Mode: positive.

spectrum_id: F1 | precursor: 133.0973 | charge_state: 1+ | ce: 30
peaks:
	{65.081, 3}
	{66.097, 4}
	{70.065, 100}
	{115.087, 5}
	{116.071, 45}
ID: The ion is C5H13N2O2+. Class: Carboxylic acids and derivatives. Retention 9.6 min.
Peak formulas, by exact mass: m/z 70.065 C4H8N+ (loss of CH5NO2); m/z 115.087 C5H11N2O+ (loss of H2O); m/z 116.071 C5H10NO2+ (loss of NH3)

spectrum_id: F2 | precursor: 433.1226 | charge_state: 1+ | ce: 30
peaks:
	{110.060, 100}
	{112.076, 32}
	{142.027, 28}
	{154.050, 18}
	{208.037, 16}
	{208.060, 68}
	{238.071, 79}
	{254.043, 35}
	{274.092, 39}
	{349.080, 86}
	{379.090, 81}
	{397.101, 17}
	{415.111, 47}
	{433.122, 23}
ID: Formula only (level 4): C13H25N2O12P, [M+H]+. Retention 9.9 min.
Peak formulas, by exact mass: m/z 110.060 C6H8NO+; m/z 112.076 C6H10NO+; m/z 142.027 C2H9NO4P+; m/z 154.050 C7H8NO3+; m/z 208.037 C6H11NO5P+; m/z 208.060 C10H10NO4+; m/z 238.071 C11H12NO5+; m/z 254.043 C7H13NO7P+; m/z 274.092 C11H16NO7+; m/z 349.080 C12H18N2O8P+ (loss of CH8O4); m/z 379.090 C13H20N2O9P+ (loss of 3 H2O); m/z 397.101 C13H22N2O10P+ (loss of 2 H2O); m/z 415.111 C13H24N2O11P+ (loss of H2O); m/z 433.122 C13H26N2O12P+ precursor

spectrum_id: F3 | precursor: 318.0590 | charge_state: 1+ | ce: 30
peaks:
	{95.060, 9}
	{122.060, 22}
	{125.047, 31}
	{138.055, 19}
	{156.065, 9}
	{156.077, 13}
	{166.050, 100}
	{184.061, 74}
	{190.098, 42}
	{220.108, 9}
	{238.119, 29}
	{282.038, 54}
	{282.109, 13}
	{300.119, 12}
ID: Likely formula C8H16NO10P ([M+H]+, ion C8H17NO10P+). Retention 9.9 min.
Peak formulas, by exact mass: m/z 122.060 C7H8NO+; m/z 125.047 C6H7NO2+•; m/z 138.055 C7H8NO2+; m/z 156.065 C7H10NO3+; m/z 166.050 C8H8NO3+; m/z 282.038 C8H13NO8P+ (loss of 2 H2O)

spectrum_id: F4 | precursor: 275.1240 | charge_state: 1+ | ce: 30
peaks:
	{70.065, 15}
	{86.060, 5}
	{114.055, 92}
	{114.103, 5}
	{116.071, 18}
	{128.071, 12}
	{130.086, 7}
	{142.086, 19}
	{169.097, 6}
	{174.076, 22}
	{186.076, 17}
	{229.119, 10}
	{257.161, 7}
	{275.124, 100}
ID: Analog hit: Deoxymugineic acid (DMA) | O=C(O)C(O)CCNC(CCN1CCC1C(=O)O)C(=O)O | [M+H]+ | delta -30.0106 | -CH2O. (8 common, 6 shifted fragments) Likely C11H18N2O6, observed as [M+H]+. Treat the relationship as a lead only. Retention 9.6 min.
Peak formulas, by exact mass: m/z 70.065 C4H8N+; m/z 86.060 C4H8NO+; m/z 114.055 C5H8NO2+; m/z 116.071 C5H10NO2+; m/z 128.071 C6H10NO2+; m/z 130.086 C6H12NO2+; m/z 142.086 C7H12NO2+; m/z 169.097 C8H13N2O2+; m/z 174.076 C7H12NO4+; m/z 186.076 C8H12NO4+ (loss of C3H7NO2); m/z 229.119 C10H17N2O4+ (loss of CH2O2); m/z 275.124 C11H19N2O6+ precursor

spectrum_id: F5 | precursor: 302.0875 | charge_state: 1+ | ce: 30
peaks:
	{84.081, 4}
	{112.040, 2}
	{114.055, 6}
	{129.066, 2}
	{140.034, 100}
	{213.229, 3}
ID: The ion is C12H16NO8+. Retention 10.0 min.
Peak formulas, by exact mass: m/z 84.081 C5H10N+; m/z 114.055 C5H8NO2+; m/z 140.034 C6H6NO3+

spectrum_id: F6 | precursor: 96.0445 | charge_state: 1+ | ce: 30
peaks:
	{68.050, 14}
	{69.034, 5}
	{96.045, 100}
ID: Likely formula C5H5NO ([M+H]+, ion C5H6NO+). Retention 9.9 min.
Peak formulas, by exact mass: m/z 68.050 C4H6N+ (loss of CO); m/z 69.034 C4H5O+ (loss of HCN); m/z 96.045 C5H6NO+ precursor

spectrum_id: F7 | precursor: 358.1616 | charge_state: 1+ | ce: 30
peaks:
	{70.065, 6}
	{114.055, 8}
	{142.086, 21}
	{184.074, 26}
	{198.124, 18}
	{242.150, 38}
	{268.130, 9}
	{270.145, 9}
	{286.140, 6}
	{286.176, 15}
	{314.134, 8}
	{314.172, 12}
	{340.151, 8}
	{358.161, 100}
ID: Ion C15H24N3O7+; neutral C15H23N3O7, RDBE 6; structure open. Retention 9.6 min.
Peak formulas, by exact mass: m/z 70.065 C4H8N+; m/z 114.055 C5H8NO2+; m/z 142.086 C7H12NO2+; m/z 184.074 C9H12O4+•; m/z 198.124 C9H16N3O2+; m/z 242.150 C11H20N3O3+; m/z 268.130 C12H18N3O4+ (loss of C3H6O3); m/z 270.145 C12H20N3O4+ (loss of C3H4O3); m/z 286.140 C12H20N3O5+ (loss of C3H4O2); m/z 286.176 C13H24N3O4+ (loss of C2O3); m/z 314.172 C14H24N3O5+ (loss of CO2); m/z 340.151 C15H22N3O6+ (loss of H2O); m/z 358.161 C15H24N3O7+ precursor

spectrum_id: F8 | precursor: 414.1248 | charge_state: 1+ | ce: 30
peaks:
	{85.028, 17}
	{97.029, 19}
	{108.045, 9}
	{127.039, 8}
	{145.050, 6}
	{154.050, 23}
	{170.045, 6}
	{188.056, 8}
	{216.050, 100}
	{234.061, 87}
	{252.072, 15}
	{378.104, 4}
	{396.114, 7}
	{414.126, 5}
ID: Likely formula C14H23NO13 ([M+H]+, ion C14H24NO13+). Retention 10.0 min.
Peak formulas, by exact mass: m/z 85.028 C4H5O2+; m/z 97.029 C5H5O2+; m/z 108.045 C6H6NO+; m/z 127.039 C6H7O3+; m/z 145.050 C6H9O4+; m/z 154.050 C7H8NO3+; m/z 170.045 C7H8NO4+; m/z 188.056 C7H10NO5+; m/z 216.050 C8H10NO6+; m/z 234.061 C8H12NO7+; m/z 252.072 C8H14NO8+; m/z 378.104 C14H20NO11+ (loss of 2 H2O); m/z 396.114 C14H22NO12+ (loss of H2O); m/z 414.126 C14H24NO13+ precursor
Chance of each structure for C14H23NO13 [M+H]+: O=C(O)CNC(=O)C1OC(O)C(O)C(O)C1OC1OC(CO)C(O)C(O)C1O (in silico) (6%); O=C(O)CNC(=O)C1OC(O)C(OC2OC(CO)C(O)C(O)C2O)C(O)C1O (in silico) (5%); something else (89%)

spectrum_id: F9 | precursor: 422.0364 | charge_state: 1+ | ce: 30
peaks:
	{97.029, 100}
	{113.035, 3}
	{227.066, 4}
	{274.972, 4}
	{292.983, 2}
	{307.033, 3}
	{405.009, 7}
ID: Uridine 5'-diphosphate, C9H14N2O12P2, [M+NH4]+, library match (level 2). SMILES O=c1ccn(C2OC(COP(=O)(O)OP(=O)(O)O)C(O)C2O)c(=O)[nH]1 Stereochemistry is not determined. Class: Nucleosides, nucleotides, and analogues > Pyrimidine nucleotides. Retention 10.0 min.
Peak formulas, by exact mass: m/z 97.029 C5H5O2+; m/z 227.066 C9H11N2O5+ (piece *CC1OC(n2ccc(=O)[nH]c2=O)C(O)C1O); m/z 274.972 C5H9O9P2+; m/z 405.009 C9H15N2O12P2+ (loss of NH3)

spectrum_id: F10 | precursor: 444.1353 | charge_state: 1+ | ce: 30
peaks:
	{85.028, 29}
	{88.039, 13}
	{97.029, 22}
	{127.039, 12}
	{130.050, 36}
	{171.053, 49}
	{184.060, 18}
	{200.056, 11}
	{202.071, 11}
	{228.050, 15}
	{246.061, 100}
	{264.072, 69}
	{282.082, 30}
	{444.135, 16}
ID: Likely formula C15H25NO14 ([M+H]+, ion C15H26NO14+). Retention 10.0 min.
Peak formulas, by exact mass: m/z 85.028 C4H5O2+; m/z 88.039 C3H6NO2+; m/z 97.029 C5H5O2+; m/z 127.039 C6H7O3+; m/z 130.050 C5H8NO3+; m/z 171.053 C7H9NO4+•; m/z 184.060 C8H10NO4+; m/z 200.056 C8H10NO5+; m/z 202.071 C8H12NO5+; m/z 228.050 C9H10NO6+; m/z 246.061 C9H12NO7+; m/z 264.072 C9H14NO8+; m/z 282.082 C9H16NO9+; m/z 444.135 C15H26NO14+ precursor

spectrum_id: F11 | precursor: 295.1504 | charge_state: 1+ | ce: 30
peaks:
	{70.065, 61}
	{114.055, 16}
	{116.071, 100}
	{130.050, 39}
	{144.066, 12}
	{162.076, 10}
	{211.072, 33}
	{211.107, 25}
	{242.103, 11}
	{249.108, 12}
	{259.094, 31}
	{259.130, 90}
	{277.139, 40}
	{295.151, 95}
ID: Likely formula C11H22N2O7 ([M+H]+, ion C11H23N2O7+). Class: Carboxylic acids and derivatives. Retention 9.9 min.
Peak formulas, by exact mass: m/z 70.065 C4H8N+; m/z 114.055 C5H8NO2+; m/z 116.071 C5H10NO2+; m/z 130.050 C5H8NO3+; m/z 144.066 C6H10NO3+; m/z 162.076 C6H12NO4+; m/z 211.072 C9H11N2O4+ (loss of C2H12O3); m/z 211.107 C10H15N2O3+ (loss of CH8O4); m/z 242.103 C11H16NO5+ (loss of 2 H2O + NH3); m/z 249.108 C9H17N2O6+ (loss of C2H6O); m/z 259.130 C11H19N2O5+ (loss of 2 H2O); m/z 277.139 C11H21N2O6+ (loss of H2O); m/z 295.151 C11H23N2O7+ precursor
Chance of each structure for C11H22N2O7 [M+H]+: NC(CCCNCC(=O)C(O)C(O)C(O)CO)C(=O)O (in silico) (11%); NCCCC(NCC(=O)C(O)C(O)C(O)CO)C(=O)O (6%); something else (83%)

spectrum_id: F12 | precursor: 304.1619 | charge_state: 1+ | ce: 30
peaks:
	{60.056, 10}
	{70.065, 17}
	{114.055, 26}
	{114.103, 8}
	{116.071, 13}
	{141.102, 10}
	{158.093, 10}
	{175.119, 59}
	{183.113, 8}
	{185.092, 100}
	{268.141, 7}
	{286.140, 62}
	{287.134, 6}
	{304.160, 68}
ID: Likely formula C11H21N5O5 ([M+H]+, ion C11H22N5O5+). Class: Carboxylic acids and derivatives. Retention 9.8 min.
Peak formulas, by exact mass: m/z 70.065 C4H8N+; m/z 114.055 C5H8NO2+; m/z 114.103 C5H12N3+; m/z 116.071 C5H10NO2+; m/z 141.102 C7H13N2O+; m/z 158.093 C6H12N3O2+; m/z 175.119 C6H15N4O2+; m/z 183.113 C9H15N2O2+; m/z 185.092 C8H13N2O3+; m/z 268.141 C11H18N5O3+ (loss of 2 H2O); m/z 287.134 C11H19N4O5+ (loss of NH3); m/z 304.160 C11H22N5O5+ precursor
Chance of each structure for C11H21N5O5 [M+H]+: gamma-Glutamylarginine, N=C(N)NCCCC(NC(=O)CCC(N)C(=O)O)C(=O)O (14%); N=C(N)NCCCC(NC(CCC(N)=O)C(=O)O)C(=O)O (in silico) (11%); something else (75%)

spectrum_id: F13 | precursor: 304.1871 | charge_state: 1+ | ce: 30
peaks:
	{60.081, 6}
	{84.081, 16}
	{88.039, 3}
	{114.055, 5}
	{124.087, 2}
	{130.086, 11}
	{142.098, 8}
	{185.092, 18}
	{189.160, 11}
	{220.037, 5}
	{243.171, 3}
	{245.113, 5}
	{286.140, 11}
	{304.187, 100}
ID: Best ion formula, uncertain: C13H26N3O5+. Retention 9.6 min.
Peak formulas, by exact mass: m/z 60.081 C3H10N+; m/z 84.081 C5H10N+; m/z 88.039 C3H6NO2+; m/z 114.055 C5H8NO2+; m/z 124.087 C6H10N3+; m/z 130.086 C6H12NO2+; m/z 142.098 C6H12N3O+; m/z 185.092 C8H13N2O3+; m/z 189.160 C9H21N2O2+; m/z 243.171 C12H23N2O3+ (loss of CH3NO2); m/z 245.113 C10H17N2O5+ (loss of C3H9N); m/z 304.187 C13H26N3O5+ precursor

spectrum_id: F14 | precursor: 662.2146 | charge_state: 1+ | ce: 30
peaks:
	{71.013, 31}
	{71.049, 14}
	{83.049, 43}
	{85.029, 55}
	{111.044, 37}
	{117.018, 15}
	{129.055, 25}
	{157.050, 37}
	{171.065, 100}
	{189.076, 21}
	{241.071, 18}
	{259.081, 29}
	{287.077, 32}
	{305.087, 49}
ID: The ion is C24H40NO20+. Class: Organooxygen compounds. Retention 9.8 min.
Peak formulas, by exact mass: m/z 71.013 C3H3O2+; m/z 71.049 C4H7O+; m/z 83.049 C5H7O+; m/z 85.029 C4H5O2+; m/z 111.044 C6H7O2+; m/z 117.018 C4H5O4+; m/z 129.055 C6H9O3+; m/z 157.050 C7H9O4+; m/z 171.065 C8H11O4+; m/z 189.076 C8H13O5+; m/z 241.071 C11H13O6+; m/z 259.081 C11H15O7+; m/z 287.077 C12H15O8+; m/z 305.087 C12H17O9+

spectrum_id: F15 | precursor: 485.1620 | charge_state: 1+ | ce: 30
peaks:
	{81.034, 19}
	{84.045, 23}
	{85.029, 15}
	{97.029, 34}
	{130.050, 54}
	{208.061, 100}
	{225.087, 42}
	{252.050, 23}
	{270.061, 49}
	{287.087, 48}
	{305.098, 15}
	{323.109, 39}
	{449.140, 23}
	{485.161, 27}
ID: Likely formula C17H28N2O14 ([M+H]+, ion C17H29N2O14+). Retention 9.9 min.
Peak formulas, by exact mass: m/z 81.034 C5H5O+; m/z 84.045 C4H6NO+; m/z 85.029 C4H5O2+; m/z 97.029 C5H5O2+; m/z 130.050 C5H8NO3+; m/z 208.061 C10H10NO4+; m/z 225.087 C10H13N2O4+; m/z 252.050 C11H10NO6+; m/z 287.087 C11H15N2O7+; m/z 305.098 C11H17N2O8+; m/z 323.109 C11H19N2O9+; m/z 449.140 C17H25N2O12+ (loss of 2 H2O); m/z 485.161 C17H29N2O14+ precursor

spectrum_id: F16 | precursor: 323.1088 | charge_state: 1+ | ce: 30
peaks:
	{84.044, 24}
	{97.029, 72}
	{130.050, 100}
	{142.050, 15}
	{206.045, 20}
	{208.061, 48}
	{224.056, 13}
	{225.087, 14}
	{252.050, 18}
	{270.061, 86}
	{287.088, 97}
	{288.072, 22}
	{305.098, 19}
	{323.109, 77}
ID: Likely formula C11H18N2O9 ([M+H]+, ion C11H19N2O9+). Class: Carboxylic acids and derivatives. Retention 9.9 min.
Peak formulas, by exact mass: m/z 84.044 C4H6NO+; m/z 97.029 C5H5O2+; m/z 130.050 C5H8NO3+; m/z 142.050 C6H8NO3+; m/z 206.045 C10H8NO4+; m/z 208.061 C10H10NO4+; m/z 224.056 C10H10NO5+ (loss of CH9NO4); m/z 225.087 C10H13N2O4+ (loss of CH6O5); m/z 252.050 C11H10NO6+ (loss of H9NO3); m/z 270.061 C11H12NO7+ (loss of 2 H2O + NH3); m/z 287.088 C11H15N2O7+ (loss of 2 H2O); m/z 288.072 C11H14NO8+ (loss of H2O + NH3); m/z 305.098 C11H17N2O8+ (loss of H2O); m/z 323.109 C11H19N2O9+ precursor

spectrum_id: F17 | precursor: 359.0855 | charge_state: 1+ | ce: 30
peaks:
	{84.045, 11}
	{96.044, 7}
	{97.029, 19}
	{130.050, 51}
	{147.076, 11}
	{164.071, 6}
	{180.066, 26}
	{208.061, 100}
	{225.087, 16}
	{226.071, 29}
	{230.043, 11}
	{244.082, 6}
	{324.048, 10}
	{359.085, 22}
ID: Likely formula C10H19N2O10P ([M+H]+, ion C10H20N2O10P+). Class: Carboxylic acids and derivatives. Retention 9.9 min.
Peak formulas, by exact mass: m/z 84.045 C4H6NO+; m/z 96.044 C5H6NO+; m/z 97.029 C5H5O2+; m/z 130.050 C5H8NO3+; m/z 147.076 C5H11N2O3+; m/z 164.071 C9H10NO2+; m/z 180.066 C9H10NO3+; m/z 230.043 C5H13NO7P+; m/z 324.048 C10H15NO9P+ (loss of H2O + NH3); m/z 359.085 C10H20N2O10P+ precursor
Chance of each structure for C10H19N2O10P [M+H]+: NC(=O)CCC(NCC(=O)C(O)C(O)COP(=O)(O)O)C(=O)O (in silico) (21%); NC(=O)CCC(NC1OC(COP(=O)(O)O)C(O)C1O)C(=O)O (5%); something else (74%)

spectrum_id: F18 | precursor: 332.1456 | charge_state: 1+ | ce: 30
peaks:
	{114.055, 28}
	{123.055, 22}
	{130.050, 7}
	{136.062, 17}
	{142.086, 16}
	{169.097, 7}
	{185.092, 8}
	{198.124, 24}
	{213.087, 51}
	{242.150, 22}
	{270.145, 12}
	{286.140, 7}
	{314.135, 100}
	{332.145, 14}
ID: Likely formula C13H21N3O7 ([M+H]+, ion C13H22N3O7+). Class: Carboxylic acids and derivatives. Retention 9.7 min.
Peak formulas, by exact mass: m/z 114.055 C5H8NO2+; m/z 123.055 C6H7N2O+; m/z 130.050 C5H8NO3+; m/z 142.086 C7H12NO2+; m/z 169.097 C8H13N2O2+; m/z 185.092 C8H13N2O3+; m/z 198.124 C9H16N3O2+; m/z 213.087 C9H13N2O4+; m/z 242.150 C11H20N3O3+ (loss of C2H2O4); m/z 270.145 C12H20N3O4+ (loss of CH2O3); m/z 286.140 C12H20N3O5+ (loss of CH2O2); m/z 314.135 C13H20N3O6+ (loss of H2O); m/z 332.145 C13H22N3O7+ precursor
Chance of each structure for C13H21N3O7 [M+H]+: O=CNC(CCNC(CCN1CCC1C(=O)O)C(=O)O)C(=O)O (in silico) (15%); NC(CCNC(CCN1C(=O)CCC1C(=O)O)C(=O)O)C(=O)O (3%); something else (82%)

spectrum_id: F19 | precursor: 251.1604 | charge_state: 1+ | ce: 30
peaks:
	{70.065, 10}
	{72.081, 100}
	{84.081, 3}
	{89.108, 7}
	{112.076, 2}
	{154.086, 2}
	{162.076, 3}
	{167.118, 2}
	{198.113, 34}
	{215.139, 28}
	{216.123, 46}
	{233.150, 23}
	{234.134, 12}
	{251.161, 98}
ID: Likely formula C10H22N2O5 ([M+H]+, ion C10H23N2O5+). Class: Organooxygen compounds. Retention 9.9 min.
Peak formulas, by exact mass: m/z 70.065 C4H8N+; m/z 72.081 C4H10N+; m/z 89.108 C4H13N2+; m/z 198.113 C10H16NO3+ (loss of 2 H2O + NH3); m/z 215.139 C10H19N2O3+ (loss of 2 H2O); m/z 216.123 C10H18NO4+ (loss of H2O + NH3); m/z 233.150 C10H21N2O4+ (loss of H2O); m/z 234.134 C10H20NO5+ (loss of NH3); m/z 251.161 C10H23N2O5+ precursor
Chance of each structure for C10H22N2O5 [M+H]+: NCCCCNCC(=O)C(O)C(O)C(O)CO (in silico) (5%); NCCCCNC1C(O)OC(CO)C(O)C1O (in silico) (4%); NCCCCNCC1(O)OC(CO)C(O)C1O (in silico) (4%); NCCCCNC(C=O)C(O)C(O)C(O)CO (in silico) (3%); something else (84%)

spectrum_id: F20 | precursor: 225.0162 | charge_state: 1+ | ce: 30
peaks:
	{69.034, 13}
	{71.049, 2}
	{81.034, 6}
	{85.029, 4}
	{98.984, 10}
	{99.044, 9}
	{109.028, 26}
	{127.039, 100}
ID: The ion is C6H10O7P+. Retention 9.7 min.
Peak formulas, by exact mass: m/z 69.034 C4H5O+; m/z 81.034 C5H5O+; m/z 98.984 H4O4P+; m/z 99.044 C5H7O2+; m/z 109.028 C6H5O2+; m/z 127.039 C6H7O3+ (loss of H3PO4)

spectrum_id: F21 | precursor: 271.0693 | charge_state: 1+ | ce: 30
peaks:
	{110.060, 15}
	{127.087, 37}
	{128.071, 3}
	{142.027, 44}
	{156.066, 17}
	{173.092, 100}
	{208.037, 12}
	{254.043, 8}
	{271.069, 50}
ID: Likely formula C7H15N2O7P ([M+H]+, ion C7H16N2O7P+). Class: Carboxylic acids and derivatives. Retention 9.8 min.
Peak formulas, by exact mass: m/z 110.060 C6H8NO+; m/z 127.087 C6H11N2O+; m/z 142.027 C2H9NO4P+; m/z 173.092 C7H13N2O3+ (loss of H3PO4); m/z 208.037 C6H11NO5P+ (loss of CH5NO2); m/z 254.043 C7H13NO7P+ (loss of NH3); m/z 271.069 C7H16N2O7P+ precursor
Chance of each structure for C7H15N2O7P [M+H]+: NC(CCC(=O)NCCOP(=O)(O)O)C(=O)O (in silico) (18%); NC(=O)CCC(NCCOP(=O)(O)O)C(=O)O (in silico) (4%); something else (78%)

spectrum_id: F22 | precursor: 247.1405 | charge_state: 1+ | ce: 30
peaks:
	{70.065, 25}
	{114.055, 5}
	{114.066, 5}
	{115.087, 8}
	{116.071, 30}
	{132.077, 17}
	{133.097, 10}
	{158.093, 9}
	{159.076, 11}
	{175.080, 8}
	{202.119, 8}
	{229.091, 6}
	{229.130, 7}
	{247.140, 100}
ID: Level 3: related to the [M+H]+ ion of Targinine, CNC(=N)NCCCC(N)C(=O)O, with +C2H2O2 (+58.0055 Da). 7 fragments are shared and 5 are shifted. Formula C9H18N4O4, [M+H]+. Treat the relationship as a lead only. Retention 9.6 min.
Peak formulas, by exact mass: m/z 70.065 C4H8N+; m/z 115.087 C5H11N2O+; m/z 116.071 C5H10NO2+; m/z 132.077 C4H10N3O2+; m/z 133.097 C5H13N2O2+; m/z 158.093 C6H12N3O2+ (loss of C3H7NO2); m/z 202.119 C8H16N3O3+ (loss of CH3NO); m/z 229.130 C9H17N4O3+ (loss of H2O); m/z 247.140 C9H19N4O4+ precursor

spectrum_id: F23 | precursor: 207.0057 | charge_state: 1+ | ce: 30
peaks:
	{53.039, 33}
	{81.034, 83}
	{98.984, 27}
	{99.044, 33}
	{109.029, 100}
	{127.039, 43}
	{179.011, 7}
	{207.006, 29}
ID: The ion is C6H8O6P+. Retention 9.7 min.
Peak formulas, by exact mass: m/z 53.039 C4H5+; m/z 81.034 C5H5O+; m/z 98.984 H4O4P+; m/z 99.044 C5H7O2+; m/z 109.029 C6H5O2+ (loss of H3PO4); m/z 127.039 C6H7O3+ (loss of HPO3); m/z 179.011 C5H8O5P+ (loss of CO); m/z 207.006 C6H8O6P+ precursor

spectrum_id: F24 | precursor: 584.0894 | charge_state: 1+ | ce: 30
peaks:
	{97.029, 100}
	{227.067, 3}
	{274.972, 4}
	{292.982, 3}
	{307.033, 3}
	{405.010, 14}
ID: The ion is C15H28N3O17P2+. Class: Pyrimidine nucleotides. Retention 10.0 min.
Peak formulas, by exact mass: m/z 97.029 C5H5O2+; m/z 405.010 C9H15N2O12P2+

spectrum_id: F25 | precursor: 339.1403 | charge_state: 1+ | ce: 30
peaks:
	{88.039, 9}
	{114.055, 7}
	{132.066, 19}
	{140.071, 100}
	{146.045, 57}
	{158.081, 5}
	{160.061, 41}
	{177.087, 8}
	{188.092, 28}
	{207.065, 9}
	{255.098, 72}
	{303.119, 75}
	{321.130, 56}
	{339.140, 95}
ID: Likely formula C12H22N2O9 ([M+H]+, ion C12H23N2O9+). Retention 9.9 min.
Peak formulas, by exact mass: m/z 88.039 C3H6NO2+; m/z 114.055 C5H8NO2+; m/z 132.066 C5H10NO3+; m/z 140.071 C7H10NO2+; m/z 146.045 C5H8NO4+; m/z 158.081 C7H12NO3+; m/z 160.061 C6H10NO4+; m/z 177.087 C6H13N2O4+; m/z 188.092 C8H14NO4+; m/z 207.065 C11H11O4+; m/z 255.098 C11H15N2O5+ (loss of CH8O4); m/z 303.119 C12H19N2O7+ (loss of 2 H2O); m/z 321.130 C12H21N2O8+ (loss of H2O); m/z 339.140 C12H23N2O9+ precursor
Chance of each structure for C12H22N2O9 [M+H]+: O=C(O)CN(CCNCC(=O)C(O)C(O)C(O)CO)CC(=O)O (in silico) (7%); O=C(O)CN(CCNC1C(O)OC(CO)C(O)C1O)CC(=O)O (in silico) (6%); something else (87%)

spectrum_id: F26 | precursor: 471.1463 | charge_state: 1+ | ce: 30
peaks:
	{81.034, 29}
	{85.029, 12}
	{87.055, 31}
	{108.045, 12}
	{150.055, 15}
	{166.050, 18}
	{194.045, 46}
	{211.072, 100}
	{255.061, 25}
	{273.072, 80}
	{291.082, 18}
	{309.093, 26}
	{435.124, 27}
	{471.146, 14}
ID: Likely formula C16H26N2O14 ([M+H]+, ion C16H27N2O14+). Retention 10.0 min.
Peak formulas, by exact mass: m/z 81.034 C5H5O+; m/z 85.029 C4H5O2+; m/z 87.055 C3H7N2O+; m/z 108.045 C6H6NO+; m/z 150.055 C8H8NO2+; m/z 166.050 C8H8NO3+; m/z 194.045 C9H8NO4+; m/z 211.072 C9H11N2O4+; m/z 255.061 C10H11N2O6+; m/z 273.072 C10H13N2O7+; m/z 291.082 C10H15N2O8+; m/z 309.093 C10H17N2O9+; m/z 435.124 C16H23N2O12+ (loss of 2 H2O); m/z 471.146 C16H27N2O14+ precursor

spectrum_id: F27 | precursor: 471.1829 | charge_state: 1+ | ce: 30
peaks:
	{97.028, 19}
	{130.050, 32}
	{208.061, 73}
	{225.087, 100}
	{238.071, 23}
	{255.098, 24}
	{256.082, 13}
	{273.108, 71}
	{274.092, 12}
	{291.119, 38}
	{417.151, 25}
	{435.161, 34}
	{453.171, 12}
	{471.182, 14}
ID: Likely formula C17H30N2O13 ([M+H]+, ion C17H31N2O13+). Retention 9.6 min.
Peak formulas, by exact mass: m/z 97.028 C5H5O2+; m/z 130.050 C5H8NO3+; m/z 208.061 C10H10NO4+; m/z 225.087 C10H13N2O4+; m/z 238.071 C11H12NO5+; m/z 255.098 C11H15N2O5+; m/z 256.082 C11H14NO6+; m/z 273.108 C11H17N2O6+; m/z 274.092 C11H16NO7+; m/z 291.119 C11H19N2O7+; m/z 417.151 C17H25N2O10+ (loss of 3 H2O); m/z 435.161 C17H27N2O11+ (loss of 2 H2O); m/z 453.171 C17H29N2O12+ (loss of H2O); m/z 471.182 C17H31N2O13+ precursor
Chance of each structure for C17H30N2O13 [M+H]+: NC(=O)CCC(NCC1(O)OCC(O)C(OC2OC(CO)C(O)C(O)C2O)C1O)C(=O)O (5%); NC(=O)CCC(NCC(=O)C(O)C(OC1OC(CO)C(O)C(O)C1O)C(O)CO)C(=O)O (in silico) (5%); something else (90%)

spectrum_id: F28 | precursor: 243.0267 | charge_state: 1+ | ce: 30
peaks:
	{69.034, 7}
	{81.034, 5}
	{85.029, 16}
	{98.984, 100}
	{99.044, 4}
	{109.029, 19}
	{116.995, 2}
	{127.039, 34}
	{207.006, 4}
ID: The ion is C6H12O8P+. Class: Organooxygen compounds. Retention 9.7 min.
Peak formulas, by exact mass: m/z 69.034 C4H5O+; m/z 81.034 C5H5O+; m/z 85.029 C4H5O2+; m/z 98.984 H4O4P+; m/z 109.029 C6H5O2+; m/z 127.039 C6H7O3+

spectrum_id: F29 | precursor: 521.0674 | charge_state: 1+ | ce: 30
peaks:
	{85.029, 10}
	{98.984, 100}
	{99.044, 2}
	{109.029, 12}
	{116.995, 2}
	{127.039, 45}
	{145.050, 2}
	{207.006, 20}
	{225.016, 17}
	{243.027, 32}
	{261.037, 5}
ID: The ion is C12H27O18P2+. Class: Organooxygen compounds. Retention 9.7 min.
Peak formulas, by exact mass: m/z 85.029 C4H5O2+; m/z 98.984 H4O4P+; m/z 109.029 C6H5O2+; m/z 127.039 C6H7O3+; m/z 207.006 C6H8O6P+; m/z 225.016 C6H10O7P+; m/z 243.027 C6H12O8P+; m/z 261.037 C6H14O9P+

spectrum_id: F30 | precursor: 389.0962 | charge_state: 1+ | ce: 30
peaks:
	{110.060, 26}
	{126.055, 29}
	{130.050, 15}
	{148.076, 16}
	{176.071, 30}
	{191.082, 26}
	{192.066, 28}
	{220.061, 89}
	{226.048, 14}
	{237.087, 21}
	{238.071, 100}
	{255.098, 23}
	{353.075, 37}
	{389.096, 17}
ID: Likely formula C11H21N2O11P ([M+H]+, ion C11H22N2O11P+). Retention 9.9 min.
Peak formulas, by exact mass: m/z 110.060 C6H8NO+; m/z 126.055 C6H8NO2+; m/z 130.050 C5H8NO3+; m/z 148.076 C9H10NO+; m/z 176.071 C10H10NO2+; m/z 191.082 C10H11N2O2+; m/z 192.066 C10H10NO3+; m/z 226.048 C6H13NO6P+; m/z 353.075 C11H18N2O9P+ (loss of 2 H2O); m/z 389.096 C11H22N2O11P+ precursor
Chance of each structure for C11H21N2O11P [M+H]+: NC(=O)CCC(NCC(=O)C(O)C(O)C(O)COP(=O)(O)O)C(=O)O (in silico) (11%); NC(=O)CCC(N)C(=O)OCC(=O)C(O)C(O)C(O)COP(=O)(O)O (4%); something else (85%)

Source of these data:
Source: Arabidopsis thaliana
Acquired on: Thermo Q Exactive HF hybrid Orbitrap
Method: HILIC amide, positive mode
Material: plant tissue
Project: Arabidopsis Nit1 knockout metabolomics
Repository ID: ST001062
